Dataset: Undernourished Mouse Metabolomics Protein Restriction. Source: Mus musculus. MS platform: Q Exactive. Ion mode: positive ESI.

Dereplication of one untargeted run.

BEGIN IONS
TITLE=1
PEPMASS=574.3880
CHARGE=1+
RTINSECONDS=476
60.0810 6 C3H10N+
86.0964 31 C5H12N+
124.9998 20 C2H6O4P+
184.0733 100 C5H15NO4P+
246.8892 3
574.3868 41 C30H57NO7P+ (precursor)
END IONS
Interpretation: Composition C30H57NO7P+; not identified further. Likely class: Glycerophospholipids.

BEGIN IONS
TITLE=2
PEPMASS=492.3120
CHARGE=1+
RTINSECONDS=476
67.0545 12 C5H7+
79.0544 19 C6H7+
81.0697 17 C6H9+
91.0542 30 C7H7+
93.0701 9 C7H9+
95.0857 10 C7H11+
105.0698 12 C8H9+
117.0694 12 C9H9+
119.0491 15 C8H7O+
119.0858 12 C9H11+
123.0441 23 C7H7O2+
131.0852 18 C10H11+
133.1015 8 C10H13+
136.0756 100 C8H10NO+
147.0441 8 C9H7O2+
147.1177 10 C11H15+
157.1014 9 C12H13+
157.8878 11
165.0550 29 C9H9O3+
182.0812 46 C9H12NO3+
311.2371 10
492.3116 40 C31H42NO4+ (precursor)
END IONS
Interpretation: Level 3: C31H41NO4 | [M+H]+ | FA 22:6 amide of tyrosine or isomer. Double-bond position and branching are not determined.

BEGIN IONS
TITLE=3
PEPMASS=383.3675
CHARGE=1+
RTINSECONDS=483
57.0701 12 C4H9+
74.0601 10
81.0700 28 C6H9+
83.0857 12 C6H11+
85.1015 9 C6H13+
93.0701 14 C7H9+
95.0856 22 C7H11+
97.1014 9 C7H13+
102.0549 14
105.0700 10 C8H9+
107.0854 8 C8H11+
109.1014 18 C8H13+
119.0855 11 C9H11+
120.0655 16
133.1015 8 C10H13+
135.1167 15 C10H15+
147.1169 25 C11H15+
149.1324 13 C11H17+
161.1326 19 C12H17+
175.1478 11 C13H19+
379.2469 8
383.3670 100 C28H47+ (precursor)
END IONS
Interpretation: Composition C28H47+; not identified further. Likely class: Steroids and steroid derivatives.
Possible structures (probability): Campesterol, CC(C)C(C)CCC(C)C1CCC2C3CC=C4CC(O)CCC4(C)C3CCC12C as [M+H-H2O]+, p=0.10; 6alpha-hydroxycampestanol, CC(C)C(C)CCC(C)C1CCC2C3CC(O)C4CC(O)CCC4(C)C3CCC12C as [M+H-2H2O]+, p=0.06; something else, p=0.84

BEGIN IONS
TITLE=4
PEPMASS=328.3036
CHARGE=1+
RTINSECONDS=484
55.0546 15 C4H7+
57.0701 8 C4H9+
58.9953 11 C2H3S+
61.0107 6 C2H5S+
67.0544 26 C5H7+
69.0699 20 C5H9+
71.0856 7 C5H11+
73.0106 3 C3H5S+
75.0264 34 C3H7S+
81.0699 38 C6H9+
83.0855 19 C6H11+
87.0263 23 C4H7S+
95.0856 36 C7H11+
97.1012 14 C7H13+
101.0419 41 C5H9S+
109.1011 21 C8H13+
111.1167 5 C8H15+
123.1168 8 C9H15+
137.1321 3 C10H17+
268.3000 16 C18H38N+ (C2H4S lost)
311.2766 65 C20H39S+ (NH3 lost)
328.3030 100 C20H42NS+ (precursor)
END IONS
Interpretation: Likely formula C20H41NS ([M+H]+, ion C20H42NS+).
Possible structures for C20H41NS [M+H]+ (probability): CCCCCCCCCCCCCCCCCC1NCCS1 (in silico), p=0.07; CCCCCCCCCCCCCCCCC1(C)NCCS1 (in silico), p=0.04; something else, p=0.89

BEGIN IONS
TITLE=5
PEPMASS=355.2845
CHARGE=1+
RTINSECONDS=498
55.0545 25
67.0544 72
69.0700 36
79.0542 21 C6H7+
81.0699 90 C6H9+
83.0855 27 C6H11+
91.0543 18 C7H7+
93.0699 25 C7H9+
95.0856 83 C7H11+
97.1013 17 C7H13+
107.0856 21 C8H11+
109.1012 44 C8H13+
119.0854 15 C9H11+
121.1012 27 C9H13+
123.1168 21 C9H15+
133.1012 19 C10H13+
135.1166 14 C10H15+
161.1324 20 C12H17+
245.2263 81 C18H29+
263.2368 100 C18H31O+ (C3H8O3 lost)
337.2736 71 C21H37O3+ (H2O lost)
355.2842 33 C21H39O4+ (precursor)
END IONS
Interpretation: Lipid MG 18:2 (C21H38O4, [M+H]+), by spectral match. Double-bond position and branching are not determined.

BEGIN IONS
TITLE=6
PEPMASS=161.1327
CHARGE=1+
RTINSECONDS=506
55.0545 6 C4H7+
59.9416 3
67.0542 10 C5H7+ (C7H10 lost)
69.0697 3
79.0541 12 C6H7+ (C6H10 lost)
79.9551 3
81.0698 15 C6H9+ (C6H8 lost)
88.0213 4
91.0542 82 C7H7+ (C5H10 lost)
93.0698 9 C7H9+ (C5H8 lost)
95.0855 8 C7H11+ (C5H6 lost)
105.0699 52 C8H9+ (C4H8 lost)
107.0854 3
117.0698 8 C9H9+ (C3H8 lost)
119.0856 83 C9H11+ (C3H6 lost)
120.0555 18
121.0634 12
133.1011 23 C10H13+ (C2H4 lost)
161.1324 100 C12H17+ (precursor)
END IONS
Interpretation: Composition C12H17+; not identified further.

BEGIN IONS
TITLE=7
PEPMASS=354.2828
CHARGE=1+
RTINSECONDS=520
67.0544 5 C5H7+
75.0263 100 C3H7S+
81.0700 7 C6H9+
90.0548 4
92.0528 25 C3H10NS+
95.0855 6 C7H11+
306.2796 15 C20H36NO+ (CH4S lost)
354.2822 32 C21H40NOS+ (precursor)
END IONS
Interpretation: Ion C21H40NOS+; neutral C21H39NOS, RDBE 3; structure open.

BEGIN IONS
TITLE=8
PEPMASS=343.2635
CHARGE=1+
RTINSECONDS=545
67.0545 17 C5H7+
79.0542 15 C6H7+
81.0700 20 C6H9+
91.0543 21 C7H7+
93.0699 23 C7H9+
95.0853 17 C7H11+
105.0699 12 C8H9+
107.0855 17 C8H11+
109.1012 11 C8H13+
117.0701 14 C9H9+
119.0858 20 C9H11+
121.1012 16 C9H13+
131.0859 24 C10H11+
133.1011 13 C10H13+
135.1169 10 C10H15+
143.0855 10 C11H11+
145.1010 12 C11H13+
147.1167 14 C11H15+
149.1327 8 C11H17+
159.1168 14 C12H15+
311.2361 15 C22H31O+ (CH4O lost)
343.2632 100 C23H35O2+ (precursor)
END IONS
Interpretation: Composition C23H35O2+; not identified further. Likely class: Fatty Acyls.

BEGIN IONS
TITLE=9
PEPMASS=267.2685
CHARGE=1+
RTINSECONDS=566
55.0545 14 C4H7+
57.0702 100 C4H9+
67.0544 26 C5H7+
69.0699 12 C5H9+
71.0855 65 C5H11+
81.0698 44 C6H9+
83.0856 19 C6H11+
85.1011 38 C6H13+
95.0856 57 C7H11+
97.1012 19 C7H13+
109.1014 22 C8H13+
111.1174 6 C8H15+
123.1172 12 C9H15+
147.0130 6
155.0851 6
176.1816 5
END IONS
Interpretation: Composition C18H35O+; not identified further.

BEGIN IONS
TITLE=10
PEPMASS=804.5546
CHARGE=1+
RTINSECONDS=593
60.0810 6 C3H10N+
86.0964 34 C5H12N+
89.0355 5
124.9998 18 C2H6O4P+
135.0816 6
184.0735 100 C5H15NO4P+
220.0752 6 C15H10NO+
440.0800 6
682.1028 7
804.5589 35 C46H79NO8P+ (precursor)
END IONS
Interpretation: PC 38:7, C46H78NO8P, [M+H]+; phosphatidylcholine by its class-specific fragments. Sum composition; the individual chains are not resolved.
